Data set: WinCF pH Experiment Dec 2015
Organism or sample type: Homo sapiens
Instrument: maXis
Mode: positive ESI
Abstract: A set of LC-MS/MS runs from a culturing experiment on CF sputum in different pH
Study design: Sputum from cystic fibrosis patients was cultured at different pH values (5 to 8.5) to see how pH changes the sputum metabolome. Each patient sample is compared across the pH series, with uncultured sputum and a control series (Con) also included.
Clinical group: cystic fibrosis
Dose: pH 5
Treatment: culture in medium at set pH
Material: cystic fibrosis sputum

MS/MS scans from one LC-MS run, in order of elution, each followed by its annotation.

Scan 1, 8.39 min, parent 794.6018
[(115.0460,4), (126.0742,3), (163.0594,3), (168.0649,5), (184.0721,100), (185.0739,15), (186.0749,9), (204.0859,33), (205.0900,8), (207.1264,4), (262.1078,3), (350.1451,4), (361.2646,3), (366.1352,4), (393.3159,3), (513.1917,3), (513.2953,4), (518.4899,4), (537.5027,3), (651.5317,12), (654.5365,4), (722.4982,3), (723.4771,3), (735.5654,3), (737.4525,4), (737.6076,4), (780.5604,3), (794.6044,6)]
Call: Lipid: PC O-38:5 (C46H84NO7P, [M+H]+).
Assigned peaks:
794.6044: C46H85NO7P+ precursor
513.2953: C27H46O7P+
184.0721: C5H15NO4P+
168.0649: C8H10NO3+

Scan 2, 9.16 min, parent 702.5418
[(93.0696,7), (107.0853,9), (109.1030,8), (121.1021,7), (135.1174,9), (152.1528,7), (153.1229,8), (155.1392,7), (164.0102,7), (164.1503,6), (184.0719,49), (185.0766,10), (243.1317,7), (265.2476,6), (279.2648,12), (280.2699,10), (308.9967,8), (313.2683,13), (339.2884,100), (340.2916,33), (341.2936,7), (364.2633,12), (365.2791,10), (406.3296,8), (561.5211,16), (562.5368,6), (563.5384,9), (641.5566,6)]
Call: The ion is C39H77NO7P+. Likely class: Glycerophospholipids.
Assigned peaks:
563.5384: C37H71O3+
561.5211: C37H69O3+
406.3296: C25H44NO3+
365.2791: C19H42O4P+
364.2633: C25H34NO+
339.2884: C21H39O3+
184.0719: C5H15NO4P+
164.0102: C4H7NO4P+
135.1174: C10H15+
107.0853: C8H11+
93.0696: C7H9+

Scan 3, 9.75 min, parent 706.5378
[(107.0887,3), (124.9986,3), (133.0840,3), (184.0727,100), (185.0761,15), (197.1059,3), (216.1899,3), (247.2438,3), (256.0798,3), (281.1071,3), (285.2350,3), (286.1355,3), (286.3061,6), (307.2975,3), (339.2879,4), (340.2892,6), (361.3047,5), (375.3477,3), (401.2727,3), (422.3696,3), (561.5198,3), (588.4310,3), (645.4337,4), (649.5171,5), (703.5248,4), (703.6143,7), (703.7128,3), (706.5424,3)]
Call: [M+H]+ of PC 30:0, C38H76NO8P (rule-based lipid annotation).
Assigned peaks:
706.5424: C38H77NO8P+ precursor
649.5171: C36H74O7P+
184.0727: C5H15NO4P+

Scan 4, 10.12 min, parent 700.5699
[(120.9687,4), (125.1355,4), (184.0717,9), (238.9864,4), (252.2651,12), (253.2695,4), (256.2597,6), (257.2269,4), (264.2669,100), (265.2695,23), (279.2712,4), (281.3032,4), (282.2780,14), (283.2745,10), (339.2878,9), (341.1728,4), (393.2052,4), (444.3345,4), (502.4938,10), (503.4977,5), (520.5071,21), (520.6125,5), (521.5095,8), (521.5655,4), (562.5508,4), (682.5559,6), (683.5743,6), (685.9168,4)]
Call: HexCer 18:1;O2/16:0, C40H77NO8, [M+H]+; hexosylceramide by its class-specific fragments.
Assigned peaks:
682.5559: C40H76NO7+
562.5508: C37H72NO2+
520.5071: C34H66NO2+
502.4938: C34H64NO+
339.2878: C21H39O3+
282.2780: C18H36NO+
264.2669: C18H34N+
257.2269: C19H29+

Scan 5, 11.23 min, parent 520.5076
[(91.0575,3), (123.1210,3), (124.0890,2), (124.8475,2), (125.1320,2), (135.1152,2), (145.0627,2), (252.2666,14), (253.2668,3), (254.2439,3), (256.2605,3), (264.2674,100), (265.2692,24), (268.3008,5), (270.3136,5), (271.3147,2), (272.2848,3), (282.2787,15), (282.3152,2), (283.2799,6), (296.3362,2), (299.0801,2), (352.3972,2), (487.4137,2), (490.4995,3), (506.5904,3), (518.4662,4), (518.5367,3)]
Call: Fragments are those of a ceramide. Mass fits Cer 18:1;O2/16:0, C34H67NO3, as [M+H-H2O]+. Double-bond positions are not determined.
Assigned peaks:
282.2787: C18H36NO+
270.3136: C18H40N+
268.3008: C18H38N+
264.2674: C18H34N+
252.2666: C17H34N+

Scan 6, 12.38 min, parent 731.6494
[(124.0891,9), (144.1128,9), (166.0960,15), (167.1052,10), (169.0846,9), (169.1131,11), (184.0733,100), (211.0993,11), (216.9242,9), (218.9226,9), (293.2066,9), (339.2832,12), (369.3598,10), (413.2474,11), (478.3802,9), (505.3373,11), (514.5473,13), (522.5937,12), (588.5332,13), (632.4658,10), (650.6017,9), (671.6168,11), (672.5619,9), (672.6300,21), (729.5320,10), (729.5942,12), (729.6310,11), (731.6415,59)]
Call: Not annotated.

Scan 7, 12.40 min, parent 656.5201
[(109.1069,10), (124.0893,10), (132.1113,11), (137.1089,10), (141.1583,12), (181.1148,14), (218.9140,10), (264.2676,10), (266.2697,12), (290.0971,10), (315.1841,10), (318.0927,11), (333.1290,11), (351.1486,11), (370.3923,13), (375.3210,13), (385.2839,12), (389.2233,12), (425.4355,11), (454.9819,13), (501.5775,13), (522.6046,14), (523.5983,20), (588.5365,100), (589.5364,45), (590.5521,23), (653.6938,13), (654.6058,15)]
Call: No annotation.

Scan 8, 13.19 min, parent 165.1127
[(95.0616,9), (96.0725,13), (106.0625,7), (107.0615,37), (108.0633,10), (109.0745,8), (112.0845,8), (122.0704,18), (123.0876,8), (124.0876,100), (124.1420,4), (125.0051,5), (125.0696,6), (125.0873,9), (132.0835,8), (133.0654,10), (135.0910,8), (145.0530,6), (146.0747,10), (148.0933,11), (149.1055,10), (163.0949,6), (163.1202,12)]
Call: The ion is C8H13N4+.
Assigned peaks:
124.0876: C6H10N3+
122.0704: C6H8N3+
109.0745: C6H9N2+

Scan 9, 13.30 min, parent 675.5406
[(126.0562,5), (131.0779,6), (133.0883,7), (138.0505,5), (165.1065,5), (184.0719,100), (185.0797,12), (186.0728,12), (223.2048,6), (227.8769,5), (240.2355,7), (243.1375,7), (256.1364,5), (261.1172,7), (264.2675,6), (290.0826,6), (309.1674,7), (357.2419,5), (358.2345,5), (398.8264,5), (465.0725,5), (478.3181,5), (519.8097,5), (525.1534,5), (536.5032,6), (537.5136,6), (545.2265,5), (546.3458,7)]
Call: Level 3: SM 32:1;O2 | C37H75N2O6P | [M+H]+. Only the total of carbons and double bonds is known.
Assigned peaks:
536.5032: C34H66NO3+
264.2675: C18H34N+
243.1375: C16H19O2+
223.2048: C15H27O+
184.0719: C5H15NO4P+
